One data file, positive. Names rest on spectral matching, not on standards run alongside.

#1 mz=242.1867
over 70%: 225.1600 [C12H21N2O2+ (loss of NH3)]
30 to 70%: 242.1866 [precursor]
10 to 30%: 84.0810 [C5H10N+], 86.0967 [C5H12N+], 141.1022 [C7H13N2O+], 194.1291 [C10H16N3O+ (loss of C2H8O)], 197.1649 [C11H21N2O+ (loss of CH3NO)]
up to 10%: 85.0399 [C3H5N2O+], 113.0345 [C4H5N2O2+], 113.1075 [C6H13N2+], 129.1025 [C6H13N2O+], 169.0968 [C8H13N2O2+ (loss of C4H11N)], 196.1162, 206.1291, 224.1102
Annotation: C12H24N3O2+; most likely C12H23N3O2 as [M+H]+. No structure assigned. Estimated probability 0.83. It comes off at 57 s.
Possible structures for C12H23N3O2 [M+H]+ (probability): 3-(4-aminobutyl)-6-(2-methylpropyl)piperazine-2,5-dione, CC(C)CC1NC(=O)C(CCCCN)NC1=O (22%) | 3-(4-aminobutyl)-6-[(2S)-butan-2-yl]piperazine-2,5-dione, CCC(C)C1NC(=O)C(CCCCN)NC1=O (in silico) (3%) | not listed (75%)

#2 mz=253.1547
over 70%: 169.0972 [C8H13N2O2+ (loss of C5H8O)], 253.1543 [precursor]
30 to 70%: 110.0602 [C6H8NO+], 120.0809 [C8H10N+], 127.0866 [C6H11N2O+], 166.0861 [C9H12NO2+ (loss of C4H9NO)]
10 to 30%: 109.0759 [C6H9N2+], 151.0866 [C8H11N2O+], 152.0711 [C8H10NO2+], 206.9991, 207.1133 [C11H15N2O2+ (loss of C2H6O)], 211.1437 [C11H19N2O2+ (loss of C2H2O)]
up to 10%: 82.0652 [C5H8N+], 84.0811 [C5H10N+], 118.0378, 120.8332, 125.0712 [C6H9N2O+], 128.0708 [C6H10NO2+], 136.0760 [C8H10NO+], 193.1345 [C11H17N2O+ (loss of C2H4O2)], 194.1167, 209.1656 [C12H21N2O+ (loss of CO2)]
Annotation: Composition C13H21N2O3+; not identified further. Estimated probability 0.94. It comes off at 59 s.

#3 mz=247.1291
over 70%: 86.0966 [C5H12N+], 201.1233 [C9H17N2O3+ (loss of CH2O2)]
30 to 70%: 132.1020 [C6H14NO2+]
10 to 30%: 247.1295 [precursor]
up to 10%: 88.0395 [C3H6NO2+], 118.0864 [C5H12NO2+], 134.0813 [C5H12NO3+], 144.0809, 155.1181 [C8H15N2O+ (loss of C2H4O4)], 158.0605 [C10H8NO+ (loss of H11NO4)], 166.0863 [C9H12NO2+ (loss of CH7NO3)], 184.0976 [C9H14NO3+ (loss of CH5NO2)], 201.1030, 229.1190 [C10H17N2O4+ (loss of H2O)]
Annotation: Composition C10H19N2O5+; not identified further. Estimated probability 1.00. It comes off at 60 s.

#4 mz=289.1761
over 70%: 151.0867 [C8H11N2O+], 169.0973 [C8H13N2O2+], 253.1549 [C13H21N2O3+ (loss of 2 H2O)]
30 to 70%: 110.0601 [C6H8NO+], 125.0710 [C6H9N2O+]
10 to 30%: 102.0914 [C5H12NO+], 127.0866 [C6H11N2O+], 152.0707 [C8H10NO2+], 209.1286 [C11H17N2O2+ (loss of C2H8O3)]
up to 10%: 82.0653 [C5H8N+], 83.0605 [C4H7N2+], 84.0445 [C4H6NO+], 109.0761 [C6H9N2+], 128.0707 [C6H10NO2+], 194.1176 [C11H16NO2+ (loss of C2H9NO3)], 211.1443 [C11H19N2O2+ (loss of C2H6O3)], 212.1281 [C11H18NO3+ (loss of C2H7NO2)], 271.1653 [C13H23N2O4+ (loss of H2O)]
Annotation: C13H25N2O5+; most likely C13H24N2O5 as [M+H]+. No structure assigned. Likely class: Organooxygen compounds. Estimated probability 0.99. It comes off at 61 s.

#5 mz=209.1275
over 70%: 125.0711 [C6H9N2O+ (loss of C5H8O)], 209.1283 [precursor]
30 to 70%: 84.9599
10 to 30%: 83.0605 [C4H7N2+], 84.0446 [C4H6NO+], 139.0868 [C7H11N2O+ (loss of C4H6O)], 143.9971
up to 10%: 79.1110, 83.9912, 84.0809 [C5H10N+], 86.0967 [C5H12N+], 89.0598, 100.9254, 102.9701, 103.0752 [C5H11O2+], 125.9870, 145.0006, 166.0861 [C9H12NO2+ (loss of C2H5N)], 172.1232, 181.0966 [C9H13N2O2+ (loss of C2H4)], 192.1030 [C11H14NO2+ (loss of NH3)]
Annotation: Composition C11H17N2O2+; not identified further. Estimated probability 0.98. It comes off at 64 s.

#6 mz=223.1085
over 70%: 120.0809 [C8H10N+ phenylalanine immonium]
30 to 70%: 166.0864 [C9H12NO2+ (piece *NC(Cc1ccccc1)C(=O)O)]
10 to 30%: 177.1024 [C10H13N2O+ (loss of CH2O2)]
up to 10%: 176.9810, 223.1089 [precursor]
Annotation: Putatively Glycyl-L-phenylalanine (C11H14N2O3, [M+H]+): NCC(=O)NC(Cc1ccccc1)C(=O)O A positional isomer or stereoisomer could give the same spectrum. Compound class: Organic acids and derivatives > Carboxylic acids and derivatives. It comes off at 65 s.

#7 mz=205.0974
over 70%: 146.0600 [C9H8NO+ (loss of C2H5NO)], 188.0705 [C11H10NO2+ (loss of NH3)]
10 to 30%: 144.0808 [C10H10N+ (loss of CH3NO2)]
up to 10%: 118.0650 [C8H8N+ (loss of C3H5NO2)], 132.0807 [C9H10N+ (loss of C2H3NO2)], 159.0917 [C10H11N2+ (loss of CH2O2)], 170.0600 [C11H8NO+ (loss of H2O + NH3)]
Annotation: Putatively Tryptophan (C11H12N2O2, [M+H]+): O=C(O)C(N)Cc1c[nH]c2ccccc12 The spectrum does not separate it from O=C(O)CNCc1c[nH]c2ccccc12. Compound class: Indoles and derivatives. It comes off at 67 s.

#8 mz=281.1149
over 70%: 120.0809 [C8H10N+]
30 to 70%: 166.0865 [C9H12NO2+], 235.1082 [C12H15N2O3+ (loss of CH2O2)]
10 to 30%: 281.1128 [precursor]
up to 10%: 88.0395 [C3H6NO2+], 136.0617, 136.0759, 162.0414, 175.0867 [C10H11N2O+], 189.1023 [C11H13N2O+ (loss of C2H4O4)], 200.0706 [C12H10NO2+ (loss of CH7NO3)]
Annotation: C13H16N2O5, [M+H]+: Asp-Phe or an isomer (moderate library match). NC(CC(=O)O)C(=O)NC(Cc1ccccc1)C(=O)O. Belongs to Organic acids and derivatives / Carboxylic acids and derivatives. It comes off at 69 s.

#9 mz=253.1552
over 70%: 169.0973 [C8H13N2O2+ (loss of C5H8O)], 253.1547 [precursor]
30 to 70%: 110.0602 [C6H8NO+], 127.0865 [C6H11N2O+]
10 to 30%: 109.0762 [C6H9N2+], 120.0810 [C8H10N+], 151.0867 [C8H11N2O+], 152.0708 [C8H10NO2+], 166.0867 [C9H12NO2+ (loss of C4H9NO)]
up to 10%: 82.0654 [C5H8N+], 84.0811 [C5H10N+], 128.0707 [C6H10NO2+], 194.1180 [C11H16NO2+ (loss of C2H5NO)], 207.1133 [C11H15N2O2+ (loss of C2H6O)], 207.1468, 211.1441 [C11H19N2O2+ (loss of C2H2O)]
Annotation: Composition C13H21N2O3+; not identified further. Estimated probability 0.94. It comes off at 70 s.

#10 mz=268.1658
over 70%: 209.1287 [C11H17N2O2+ (loss of C2H5NO)]
30 to 70%: 226.1552 [C11H20N3O2+ (loss of C2H2O)], 268.1657 [precursor]
up to 10%: 84.0809 [C5H10N+], 125.0710 [C6H9N2O+]
Annotation: C13H22N3O3+; most likely C13H21N3O3 as [M+H]+. No structure assigned. Likely class: Carboxylic acids and derivatives. Estimated probability 0.95. It comes off at 71 s.
Possible structures for C13H21N3O3 [M+H]+ (probability): CC(=O)NCCCCC1NC(=O)C2CCCN2C1=O (in silico) (21%) | not listed (79%)

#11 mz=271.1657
over 70%: 253.1548 [C13H21N2O3+ (loss of H2O)]
30 to 70%: 125.0711 [C6H9N2O+], 151.0866 [C8H11N2O+], 169.0971 [C8H13N2O2+], 212.1481
10 to 30%: 102.0913 [C5H12NO+], 110.0602 [C6H8NO+], 127.0868 [C6H11N2O+], 178.9998, 184.1529, 194.1179 [C11H16NO2+ (loss of C2H7NO2)], 211.1446 [C11H19N2O2+ (loss of C2H4O2)]
up to 10%: 82.0653 [C5H8N+], 84.0444 [C4H6NO+], 98.0602 [C5H8NO+], 109.0758 [C6H9N2+], 152.0711 [C8H10NO2+], 160.9896, 195.1210, 248.0339, 254.1690, 271.1663 [precursor]
Annotation: Composition C13H23N2O4+; not identified further. Estimated probability 1.00. It comes off at 71 s.

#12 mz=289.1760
over 70%: 151.0867 [C8H11N2O+], 169.0973 [C8H13N2O2+], 253.1548 [C13H21N2O3+ (loss of 2 H2O)]
30 to 70%: 110.0601 [C6H8NO+], 125.0710 [C6H9N2O+]
10 to 30%: 102.0914 [C5H12NO+], 127.0866 [C6H11N2O+], 152.0707 [C8H10NO2+], 209.1286 [C11H17N2O2+ (loss of C2H8O3)], 261.0546
up to 10%: 82.0654 [C5H8N+], 83.0606 [C4H7N2+], 84.0446 [C4H6NO+], 109.0761 [C6H9N2+], 128.0707 [C6H10NO2+], 194.1176 [C11H16NO2+ (loss of C2H9NO3)], 211.1441 [C11H19N2O2+ (loss of C2H6O3)], 212.1284 [C11H18NO3+ (loss of C2H7NO2)], 271.1650 [C13H23N2O4+ (loss of H2O)], 279.0652
Annotation: C13H25N2O5+; most likely C13H24N2O5 as [M+H]+. No structure assigned. Likely class: Organooxygen compounds. Estimated probability 0.99. It comes off at 71 s.

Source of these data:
Species: Bacillus subtilis
Acquired on: Q Exactive
Preparation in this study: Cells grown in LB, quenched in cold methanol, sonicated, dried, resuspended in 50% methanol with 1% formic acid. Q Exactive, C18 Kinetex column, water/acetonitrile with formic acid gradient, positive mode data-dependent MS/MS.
Study design: Bacillus subtilis variants recovered before (pre-ST) and after (post-ST) coculture with the soil fungus Setophoma terrestris were profiled by LC-MS/MS. The study asks how the metabolome changed, notably lipopeptides, and what drives the gain of antifungal activity. Many runs here (Bsub4_N) are bioactivity-guided fractions.
Data set: Bacillus-Fungus interaction IV
